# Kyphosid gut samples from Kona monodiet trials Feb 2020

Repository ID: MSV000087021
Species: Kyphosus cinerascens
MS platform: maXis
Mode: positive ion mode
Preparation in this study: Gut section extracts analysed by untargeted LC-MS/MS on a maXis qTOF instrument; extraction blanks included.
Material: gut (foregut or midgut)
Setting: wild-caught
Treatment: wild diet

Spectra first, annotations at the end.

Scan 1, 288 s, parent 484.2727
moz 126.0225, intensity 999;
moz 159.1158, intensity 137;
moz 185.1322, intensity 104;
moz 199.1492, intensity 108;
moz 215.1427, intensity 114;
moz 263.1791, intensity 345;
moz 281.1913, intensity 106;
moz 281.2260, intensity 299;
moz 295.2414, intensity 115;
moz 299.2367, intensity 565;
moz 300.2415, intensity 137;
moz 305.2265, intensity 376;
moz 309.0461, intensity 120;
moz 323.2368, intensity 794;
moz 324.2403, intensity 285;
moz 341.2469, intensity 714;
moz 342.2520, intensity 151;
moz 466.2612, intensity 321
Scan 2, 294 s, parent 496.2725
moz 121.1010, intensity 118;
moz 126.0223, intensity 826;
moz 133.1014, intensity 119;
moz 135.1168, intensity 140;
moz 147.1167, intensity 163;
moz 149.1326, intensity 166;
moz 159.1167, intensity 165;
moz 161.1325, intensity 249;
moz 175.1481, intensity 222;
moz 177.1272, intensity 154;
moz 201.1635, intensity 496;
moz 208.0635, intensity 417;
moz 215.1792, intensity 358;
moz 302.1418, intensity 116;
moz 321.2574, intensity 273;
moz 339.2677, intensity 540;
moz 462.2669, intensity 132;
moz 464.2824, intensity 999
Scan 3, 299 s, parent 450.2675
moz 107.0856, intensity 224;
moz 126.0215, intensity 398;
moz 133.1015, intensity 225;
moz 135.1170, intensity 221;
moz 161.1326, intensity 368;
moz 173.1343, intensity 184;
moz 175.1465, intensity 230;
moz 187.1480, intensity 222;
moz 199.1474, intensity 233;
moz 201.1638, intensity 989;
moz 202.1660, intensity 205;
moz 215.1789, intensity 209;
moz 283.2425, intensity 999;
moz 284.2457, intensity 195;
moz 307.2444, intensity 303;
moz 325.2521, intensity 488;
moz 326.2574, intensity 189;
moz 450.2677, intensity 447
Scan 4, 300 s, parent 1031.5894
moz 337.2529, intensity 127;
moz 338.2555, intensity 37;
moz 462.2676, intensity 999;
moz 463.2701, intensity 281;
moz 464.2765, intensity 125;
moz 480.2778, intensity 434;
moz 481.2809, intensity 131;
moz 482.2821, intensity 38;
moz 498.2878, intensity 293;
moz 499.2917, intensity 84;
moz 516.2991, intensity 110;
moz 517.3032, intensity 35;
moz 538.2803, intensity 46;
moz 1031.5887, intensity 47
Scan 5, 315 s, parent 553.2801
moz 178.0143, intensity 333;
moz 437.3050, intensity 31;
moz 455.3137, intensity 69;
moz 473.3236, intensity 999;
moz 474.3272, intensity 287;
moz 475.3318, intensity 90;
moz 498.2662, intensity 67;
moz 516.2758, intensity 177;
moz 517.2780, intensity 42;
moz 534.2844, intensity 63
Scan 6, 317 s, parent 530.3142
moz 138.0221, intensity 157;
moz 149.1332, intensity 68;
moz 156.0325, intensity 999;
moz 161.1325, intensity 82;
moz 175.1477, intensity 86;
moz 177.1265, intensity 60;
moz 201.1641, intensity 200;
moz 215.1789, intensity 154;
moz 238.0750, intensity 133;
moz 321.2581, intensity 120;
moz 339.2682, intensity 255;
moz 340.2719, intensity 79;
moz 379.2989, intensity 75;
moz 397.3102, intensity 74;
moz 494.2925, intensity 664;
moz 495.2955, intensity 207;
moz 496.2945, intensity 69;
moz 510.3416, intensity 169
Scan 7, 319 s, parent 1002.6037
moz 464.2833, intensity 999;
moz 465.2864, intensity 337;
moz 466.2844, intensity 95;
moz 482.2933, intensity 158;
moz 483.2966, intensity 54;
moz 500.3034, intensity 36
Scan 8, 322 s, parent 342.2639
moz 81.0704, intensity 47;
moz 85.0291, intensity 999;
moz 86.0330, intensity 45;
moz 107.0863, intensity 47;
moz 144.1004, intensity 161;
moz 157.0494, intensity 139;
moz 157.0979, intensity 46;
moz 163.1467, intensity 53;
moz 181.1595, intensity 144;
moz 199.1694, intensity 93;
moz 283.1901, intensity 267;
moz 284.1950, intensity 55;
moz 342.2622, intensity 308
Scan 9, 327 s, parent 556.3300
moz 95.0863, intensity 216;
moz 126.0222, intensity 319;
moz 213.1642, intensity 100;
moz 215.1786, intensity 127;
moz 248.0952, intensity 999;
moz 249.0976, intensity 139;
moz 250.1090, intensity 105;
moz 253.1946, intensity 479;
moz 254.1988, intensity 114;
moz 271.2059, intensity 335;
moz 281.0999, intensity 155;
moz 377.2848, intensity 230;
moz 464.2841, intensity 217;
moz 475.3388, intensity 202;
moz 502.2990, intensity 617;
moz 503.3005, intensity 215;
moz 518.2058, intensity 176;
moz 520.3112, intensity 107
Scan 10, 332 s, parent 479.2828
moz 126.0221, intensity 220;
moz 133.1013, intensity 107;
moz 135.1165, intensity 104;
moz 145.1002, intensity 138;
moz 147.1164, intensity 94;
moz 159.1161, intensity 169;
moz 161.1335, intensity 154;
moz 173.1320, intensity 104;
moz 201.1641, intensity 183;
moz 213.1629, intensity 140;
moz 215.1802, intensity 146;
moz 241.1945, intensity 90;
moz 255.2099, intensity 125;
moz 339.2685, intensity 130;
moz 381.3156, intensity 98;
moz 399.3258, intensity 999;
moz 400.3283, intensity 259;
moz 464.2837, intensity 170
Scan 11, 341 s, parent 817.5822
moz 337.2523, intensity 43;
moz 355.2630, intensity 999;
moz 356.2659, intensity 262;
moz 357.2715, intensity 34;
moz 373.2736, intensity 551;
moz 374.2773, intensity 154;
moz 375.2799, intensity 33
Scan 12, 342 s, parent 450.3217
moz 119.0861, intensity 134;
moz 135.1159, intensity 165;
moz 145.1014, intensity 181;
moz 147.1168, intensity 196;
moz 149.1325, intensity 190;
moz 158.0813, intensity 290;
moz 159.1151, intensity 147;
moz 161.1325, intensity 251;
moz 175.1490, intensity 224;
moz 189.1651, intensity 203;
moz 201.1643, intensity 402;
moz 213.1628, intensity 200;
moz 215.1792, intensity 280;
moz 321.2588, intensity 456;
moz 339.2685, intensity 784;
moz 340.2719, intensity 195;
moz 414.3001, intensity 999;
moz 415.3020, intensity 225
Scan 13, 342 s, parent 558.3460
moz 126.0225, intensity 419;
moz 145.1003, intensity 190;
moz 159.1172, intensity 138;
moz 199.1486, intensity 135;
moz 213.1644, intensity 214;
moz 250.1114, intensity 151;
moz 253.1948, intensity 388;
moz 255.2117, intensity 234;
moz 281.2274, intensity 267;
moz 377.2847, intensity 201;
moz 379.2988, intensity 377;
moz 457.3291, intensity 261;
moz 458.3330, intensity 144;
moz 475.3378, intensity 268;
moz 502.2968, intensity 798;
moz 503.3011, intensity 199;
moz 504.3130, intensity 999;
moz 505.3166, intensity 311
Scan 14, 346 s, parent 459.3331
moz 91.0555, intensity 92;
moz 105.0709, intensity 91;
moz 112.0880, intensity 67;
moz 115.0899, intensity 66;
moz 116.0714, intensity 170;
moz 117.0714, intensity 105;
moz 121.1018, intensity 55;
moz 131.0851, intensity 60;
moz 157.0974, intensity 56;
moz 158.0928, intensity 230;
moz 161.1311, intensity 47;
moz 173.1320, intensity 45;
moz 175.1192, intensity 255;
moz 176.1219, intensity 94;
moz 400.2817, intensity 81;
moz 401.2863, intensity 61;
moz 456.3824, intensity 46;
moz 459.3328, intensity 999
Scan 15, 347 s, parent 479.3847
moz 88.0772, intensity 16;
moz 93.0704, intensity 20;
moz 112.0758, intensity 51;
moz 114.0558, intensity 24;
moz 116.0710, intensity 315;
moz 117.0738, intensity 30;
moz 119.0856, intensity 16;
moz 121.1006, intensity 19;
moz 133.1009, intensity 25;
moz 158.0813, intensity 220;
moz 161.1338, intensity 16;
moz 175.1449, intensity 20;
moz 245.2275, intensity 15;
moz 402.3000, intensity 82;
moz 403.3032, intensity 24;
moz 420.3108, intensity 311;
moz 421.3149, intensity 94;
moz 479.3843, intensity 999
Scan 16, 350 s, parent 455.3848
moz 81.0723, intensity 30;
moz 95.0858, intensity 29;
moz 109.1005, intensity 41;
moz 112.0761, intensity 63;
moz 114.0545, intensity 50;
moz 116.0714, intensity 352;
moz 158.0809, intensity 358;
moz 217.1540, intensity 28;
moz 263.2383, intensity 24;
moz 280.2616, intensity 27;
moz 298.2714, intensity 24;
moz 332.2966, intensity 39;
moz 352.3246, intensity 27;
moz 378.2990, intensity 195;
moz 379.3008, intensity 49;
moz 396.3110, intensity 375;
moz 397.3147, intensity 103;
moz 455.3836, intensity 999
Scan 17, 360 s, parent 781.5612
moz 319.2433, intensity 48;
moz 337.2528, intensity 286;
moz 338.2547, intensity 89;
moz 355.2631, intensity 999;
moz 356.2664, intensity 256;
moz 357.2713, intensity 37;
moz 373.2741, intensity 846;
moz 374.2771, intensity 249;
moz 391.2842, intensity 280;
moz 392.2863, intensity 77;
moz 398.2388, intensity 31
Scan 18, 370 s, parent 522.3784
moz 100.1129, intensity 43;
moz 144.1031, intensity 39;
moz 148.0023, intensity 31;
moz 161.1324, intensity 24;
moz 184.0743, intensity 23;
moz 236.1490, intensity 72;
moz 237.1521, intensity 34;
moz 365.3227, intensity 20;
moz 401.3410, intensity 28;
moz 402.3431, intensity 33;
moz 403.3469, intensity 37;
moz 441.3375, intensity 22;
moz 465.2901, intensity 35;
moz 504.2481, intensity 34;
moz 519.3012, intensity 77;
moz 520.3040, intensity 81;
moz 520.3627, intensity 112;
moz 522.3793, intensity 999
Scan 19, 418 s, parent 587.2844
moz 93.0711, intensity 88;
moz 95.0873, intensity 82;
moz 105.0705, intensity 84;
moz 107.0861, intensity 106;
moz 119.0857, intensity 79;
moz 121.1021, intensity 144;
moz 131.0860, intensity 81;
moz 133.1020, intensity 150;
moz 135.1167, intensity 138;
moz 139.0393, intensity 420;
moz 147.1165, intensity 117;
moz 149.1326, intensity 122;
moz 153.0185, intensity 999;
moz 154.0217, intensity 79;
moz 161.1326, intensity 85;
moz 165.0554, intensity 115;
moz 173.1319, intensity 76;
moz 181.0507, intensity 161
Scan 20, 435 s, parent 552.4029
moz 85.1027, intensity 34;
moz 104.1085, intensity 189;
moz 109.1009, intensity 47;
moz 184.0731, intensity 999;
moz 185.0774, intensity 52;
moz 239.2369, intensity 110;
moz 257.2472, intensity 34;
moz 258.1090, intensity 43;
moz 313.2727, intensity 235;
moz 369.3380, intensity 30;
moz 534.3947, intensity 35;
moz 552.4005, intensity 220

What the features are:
1 (484.2727): Ion C25H42NO6S+, likely [M+H]+ of C25H41NO6S; structure open. Class: Steroids and steroid derivatives. Confidence 0.77.
Chance of each structure for C25H41NO6S [M+H]+: CC(CC(=O)NCCS(=O)(=O)O)C1CCC2C3C(O)CC4CC(=O)CCC4(C)C3CCC12C (in silico): 10%; CC12CCC3C(C(O)CC4CC(=O)CCC43C)C1CCC2CCCC(=O)NCCS(=O)(=O)O: 3%; CC(CC(=O)NCCS(=O)(=O)O)C1CCC2C3C=CC4CC(O)CCC4(C)C3CC(O)C12C (in silico): 3%; something else: 84%
Peak formulas, by exact mass: 126.0225 C2H8NO3S+; 185.1322 C14H17+; 199.1492 C15H19+; 215.1427 C15H19O+; 263.1791 C20H23+; 281.2260 C21H29+; 295.2414 C22H31+; 299.2367 C21H31O+; 305.2265 C23H29+; 323.2368 C23H31O+; 341.2469 C23H33O2+; 466.2612 C25H40NO5S+ loss of H2O
2 (496.2725): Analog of Taurochenodeoxycholic acid (CC(CCC(O)=NCCS(=O)(=O)O)C1CCC2C3C(O)CC4CC(O)CCC4(C)C3CCC12C); mass difference -4.0313, -H4. That gives C26H41NO6S ([M+H]+). Probably four fewer hydrogens (two more double bonds or rings); the site is not known.
Peak formulas, by exact mass: 121.1010 C9H13+; 126.0223 C2H8NO3S+; 133.1014 C10H13+; 135.1168 C10H15+; 147.1167 C11H15+; 149.1326 C11H17+; 159.1167 C12H15+; 161.1325 C12H17+; 175.1481 C13H19+; 177.1272 C12H17O+; 201.1635 C15H21+; 208.0635 C7H14NO4S+; 215.1792 C16H23+; 302.1418 C14H24NO4S+; 321.2574 C24H33+; 339.2677 C24H35O+
3 (450.2675): The ion is C25H40NO4S+. Class: Steroids and steroid derivatives. Confidence 0.99.
Peak formulas, by exact mass: 107.0856 C8H11+; 126.0215 C2H8NO3S+; 133.1015 C10H13+; 135.1170 C10H15+; 161.1326 C12H17+; 187.1480 C14H19+; 199.1474 C15H19+; 201.1638 C15H21+; 215.1789 C16H23+; 283.2425 C21H31+; 325.2521 C23H33O+; 450.2677 precursor
4 (1031.5894): The ion is C52H91N2O14S2+. Class: Steroids and steroid derivatives.
Chance of each structure for C26H45NO7S [2M+H]+: Taurocholic acid, CC(CCC(=O)NCCS(=O)(=O)O)C1CCC2C3C(O)CC4CC(O)CCC4(C)C3CC(O)C12C: 30%; CC1CC(O)CC2CC(O)C3C(CC(O)C4(C)C(C(C)CCC(=O)NCCS(=O)(=O)O)CCC34)C12: 3%; something else: 67%
Peak formulas, by exact mass: 462.2676 C26H40NO4S+; 480.2778 C26H42NO5S+; 516.2991 C26H46NO7S+; 1031.5887 precursor
5 (553.2801): The ion is C27H46NaO8S+. Class: Steroids and steroid derivatives. Another ion of the same compound would help confirm this. Confidence 0.95.
Peak formulas, by exact mass: 455.3137 C27H44NaO4+ loss of H2O4S; 473.3236 C27H46NaO5+ loss of SO3; 516.2758 C26H44O8S+•
6 (530.3142): Ion C27H48NO7S+, likely [M+H]+ of C27H47NO7S; structure open. Class: Steroids and steroid derivatives.
Chance of each structure for C27H47NO7S [M+H]+: CC(CCC(=O)NC(CO)CS(=O)(=O)O)C1CCC2C3CCC4CC(O)CCC4(C)C3CC(O)C12C: 13%; CC(CCC(=O)NC(CO)CS(=O)(=O)O)C1CCC2C3C(O)CC4CC(O)CCC4(C)C3CCC12C (in silico): 10%; CC(CCC(=O)NCC(O)CS(=O)(=O)O)C1CCC2C3C(O)CC4CC(O)CCC4(C)C3CCC12C (in silico): 4%; something else: 73%
Peak formulas, by exact mass: 138.0221 C3H8NO3S+; 149.1332 C11H17+; 156.0325 C3H10NO4S+; 161.1325 C12H17+; 175.1477 C13H19+; 201.1641 C15H21+; 215.1789 C16H23+; 238.0750 C8H16NO5S+; 321.2581 C24H33+; 339.2682 C24H35O+; 494.2925 C27H44NO5S+ loss of 2 H2O
7 (1002.6037): No annotation.
8 (342.2639): The ion is C19H36NO4+. Class: Fatty Acyls. Confidence 1.00.
Peak formulas, by exact mass: 81.0704 C6H9+; 85.0291 C4H5O2+; 107.0863 C8H11+; 157.0494 C7H9O4+; 181.1595 C12H21O+; 199.1694 C12H23O2+; 283.1901 C16H27O4+ loss of C3H9N; 342.2622 precursor
9 (556.3300): The ion is C29H50NO7S+. Class: Steroids and steroid derivatives.
Chance of each structure for C29H51NO8S [M+H-H2O]+: CC(CCC(O)C(C)C1C(O)CC2C3C(O)CC4CC(O)CCC4(C)C3CCC21C)C(=O)NCCS(=O)(=O)O (in silico): 13%; something else: 87%
Peak formulas, by exact mass: 95.0863 C7H11+; 126.0222 C2H8NO3S+; 213.1642 C16H21+; 248.0952 C10H18NO4S+; 253.1946 C19H25+; 271.2059 C19H27O+; 281.0999 C18H17OS+; 377.2848 C27H37O+; 464.2841 C26H42NO4S+ loss of C3H8O3; 502.2990 C29H44NO4S+ loss of 3 H2O; 520.3112 C29H46NO5S+ loss of 2 H2O
10 (479.2828): The ion is C27H43O5S+. Another ion of the same compound would help confirm this.
Peak formulas, by exact mass: 133.1013 C10H13+; 135.1165 C10H15+; 147.1164 C11H15+; 159.1161 C12H15+; 161.1335 C12H17+; 173.1320 C13H17+; 201.1641 C15H21+; 215.1802 C16H23+; 241.1945 C18H25+; 339.2685 C24H35O+; 381.3156 C27H41O+ loss of H2O4S; 399.3258 C27H43O2+ loss of SO3
11 (817.5822): The ion is C48H81O10+. Class: Steroids and steroid derivatives.
Chance of each structure for C24H40O5 [2M+H]+: cholic acid, CC(CCC(=O)O)C1CCC2C3C(O)CC4CC(O)CCC4(C)C3CC(O)C12C: 30%; something else: 70%
Peak formulas, by exact mass: 337.2523 C24H33O+; 355.2630 C24H35O2+; 373.2736 C24H37O3+
12 (450.3217): Formula C26H43NO5, ion [M+H]+. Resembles Glycoursodeoxycholic acid (CC(CCC(=O)NCC(=O)O)C1CCC2C3C(O)CC4CC(O)CCC4(C)C3CCC12C) but not peak for peak; possibly an isomer. Ambiguous: glycodeoxycholic acid (CC(CCC(=O)NCC(=O)O)C1CCC2C3CCC4CC(O)CCC4(C)C3CC(O)C12C) fits too. Belongs to Steroids and steroid derivatives.
Peak formulas, by exact mass: 119.0861 C9H11+; 145.1014 C11H13+; 147.1168 C11H15+; 149.1325 C11H17+; 158.0813 C7H12NO3+; 161.1325 C12H17+; 175.1490 C13H19+; 201.1643 C15H21+; 215.1792 C16H23+; 321.2588 C24H33+; 339.2685 C24H35O+; 414.3001 C26H40NO3+ loss of 2 H2O
13 (558.3460): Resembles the [M+H]+ spectrum of a known compound (CC(CCC(O)C(C)C(=O)NCCS(=O)(=O)O)C1CCC2C3C(O)CC4CC(O)CCC4(C)C3CC(O)C12C, m/z 574.3408); the precursor differs by -O. So [M+H]+ of C29H51NO7S. Most simply one oxygen fewer (a deoxy form), position undetermined. Treat the relationship as a lead only.
Peak formulas, by exact mass: 126.0225 C2H8NO3S+; 159.1172 C12H15+; 199.1486 C15H19+; 213.1644 C16H21+; 250.1114 C10H20NO4S+; 253.1948 C19H25+; 255.2117 C19H27+; 281.2274 C21H29+; 377.2847 C27H37O+; 379.2988 C27H39O+; 502.2968 C26H46O7S+•
14 (459.3331): Ion C26H43N4O3+, likely [M+H]+ of C26H42N4O3; structure open. Class: Carboxylic acids and derivatives. Confidence 0.95.
Peak formulas, by exact mass: 105.0709 C8H9+; 116.0714 C5H10NO2+; 121.1018 C9H13+; 131.0851 C10H11+; 157.0974 C7H13N2O2+; 158.0928 C6H12N3O2+; 173.1320 C13H17+; 175.1192 C6H15N4O2+; 459.3328 precursor
15 (479.3847): Best ion formula, uncertain: C28H51N2O4+.
Peak formulas, by exact mass: 93.0704 C7H9+; 112.0758 C6H10NO+; 114.0558 C5H8NO2+; 116.0710 C5H10NO2+; 119.0856 C9H11+; 121.1006 C9H13+; 133.1009 C10H13+; 158.0813 C7H12NO3+; 175.1449 C8H19N2O2+; 245.2275 C18H29+; 402.3000 C25H40NO3+ loss of C3H11NO; 420.3108 C25H42NO4+ loss of C3H9N; 479.3843 precursor
16 (455.3848): The ion is C26H51N2O4+. Class: Carboxylic acids and derivatives.
Peak formulas, by exact mass: 95.0858 C7H11+; 109.1005 C8H13+; 112.0761 C6H10NO+; 114.0545 C5H8NO2+; 116.0714 C5H10NO2+; 158.0809 C7H12NO3+; 217.1540 C10H21N2O3+; 396.3110 C23H42NO4+ loss of C3H9N; 455.3836 precursor
17 (781.5612): The ion is C48H77O8+. Class: Steroids and steroid derivatives.
Peak formulas, by exact mass: 319.2433 C24H31+; 337.2528 C24H33O+; 355.2631 C24H35O2+; 373.2741 C24H37O3+; 391.2842 C24H39O4+
18 (522.3784): lyso-DGTS or lyso-DGTA betaine lipid; LDGTS 20:4; C30H51NO6; [M+H]+. Double-bond position and branching are not determined.
Peak formulas, by exact mass: 100.1129 C6H14N+; 144.1031 C7H14NO2+; 161.1324 C12H17+; 236.1490 C10H22NO5+; 401.3410 C27H45O2+; 441.3375 C29H45O3+ loss of CH7NO3; 522.3793 precursor
19 (587.2844): The ion is C32H43O10+.
Peak formulas, by exact mass: 105.0705 C8H9+; 107.0861 C8H11+; 119.0857 C9H11+; 121.1021 C9H13+; 131.0860 C10H11+; 133.1020 C10H13+; 135.1167 C10H15+; 139.0393 C7H7O3+; 147.1165 C11H15+; 149.1326 C11H17+; 153.0185 C7H5O4+; 161.1326 C12H17+; 165.0554 C9H9O3+; 173.1319 C13H17+; 181.0507 C9H9O4+
20 (552.4029): lysophosphatidylcholine; LPC 20:0; C28H58NO7P; [M+H]+.
Peak formulas, by exact mass: 109.1009 C8H13+; 184.0731 C5H15NO4P+; 239.2369 C16H31O+; 552.4005 precursor
